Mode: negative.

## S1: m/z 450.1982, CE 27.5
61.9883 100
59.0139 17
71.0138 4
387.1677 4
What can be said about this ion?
Level 4: C19H32NO11-.

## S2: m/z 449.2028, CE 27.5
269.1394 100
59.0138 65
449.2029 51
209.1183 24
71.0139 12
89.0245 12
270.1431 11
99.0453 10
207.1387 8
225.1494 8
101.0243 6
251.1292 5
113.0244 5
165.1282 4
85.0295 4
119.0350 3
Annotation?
Ion C20H33O11-, likely [M-H]- of C20H34O11; structure open. (p = 0.99).
Chance of each structure for C20H34O11 [M-H]-: 0.24 CC(CC=CCC(C)C(CC(=O)O)OC1OC(CO)C(O)C(O)C1O)C(O)CC(=O)O; 0.76 not listed

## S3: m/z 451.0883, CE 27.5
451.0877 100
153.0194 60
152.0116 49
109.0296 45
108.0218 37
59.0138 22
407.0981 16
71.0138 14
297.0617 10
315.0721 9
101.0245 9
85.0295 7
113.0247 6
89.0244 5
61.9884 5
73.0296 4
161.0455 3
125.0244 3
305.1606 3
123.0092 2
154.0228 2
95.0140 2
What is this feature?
Ion C20H19O12-, likely [M-H]- of C20H20O12; structure open. (p = 1.00).
Chance of each structure for C20H20O12 [M-H]-: 0.13 O=C(O)c1cc(OC2OC(COC(=O)c3cc(O)ccc3O)C(O)C(O)C2O)ccc1O (in silico); 0.11 O=C(OCC1OC(Oc2ccc(O)cc2C(=O)O)C(O)C(O)C1O)c1cc(O)ccc1O; 0.76 not listed

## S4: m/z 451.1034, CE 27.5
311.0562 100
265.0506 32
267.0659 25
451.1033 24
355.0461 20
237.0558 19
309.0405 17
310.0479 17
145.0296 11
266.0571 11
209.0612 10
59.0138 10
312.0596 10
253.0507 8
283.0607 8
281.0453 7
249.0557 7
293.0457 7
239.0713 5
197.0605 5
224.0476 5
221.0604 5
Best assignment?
Ion C24H19O9-, likely [M-H]- of C24H20O9; structure open. (p = 0.98).

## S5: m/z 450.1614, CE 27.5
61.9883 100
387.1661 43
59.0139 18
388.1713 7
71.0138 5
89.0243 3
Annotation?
Precursor ion composition C18H28NO12-; no structure assigned.

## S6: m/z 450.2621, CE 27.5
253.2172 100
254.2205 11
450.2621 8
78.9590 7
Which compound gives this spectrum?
Level 3: LPE 16:1 | C21H42NO7P | [M-H]-.

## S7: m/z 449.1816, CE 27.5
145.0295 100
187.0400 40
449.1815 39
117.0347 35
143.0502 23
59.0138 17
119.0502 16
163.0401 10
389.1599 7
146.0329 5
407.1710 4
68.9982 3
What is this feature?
Ion C23H29O9-, likely [M-H]- of C23H30O9; structure open. (p = 0.99).

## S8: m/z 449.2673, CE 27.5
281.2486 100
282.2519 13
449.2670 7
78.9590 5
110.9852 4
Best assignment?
Ion C22H42O7P-, likely [M-H]- of C22H43O7P; structure open. Class: Glycerophospholipids. (p = 0.98).
Chance of each structure for C22H43O7P [M-H]-: 0.47 CCCCCCCCC=CCCCCCCCC(=O)OCC(O)COP(=O)(O)OC; 0.17 CCCCCCCCC=CCCCCCCCC(=O)OC(CO)COP(=O)(O)OC; 0.04 (2-methoxy-3-phosphonooxypropyl) (Z)-octadec-9-enoate, CCCCCCCCC=CCCCCCCCC(=O)OCC(COP(=O)(O)O)OC; 0.32 not listed

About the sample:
Species named by the depositors: Perilla frutescens
Instrument: Q Exactive
Data set: Reference metabolome of Perilla frutescens, several tissues, redundant spectra removed
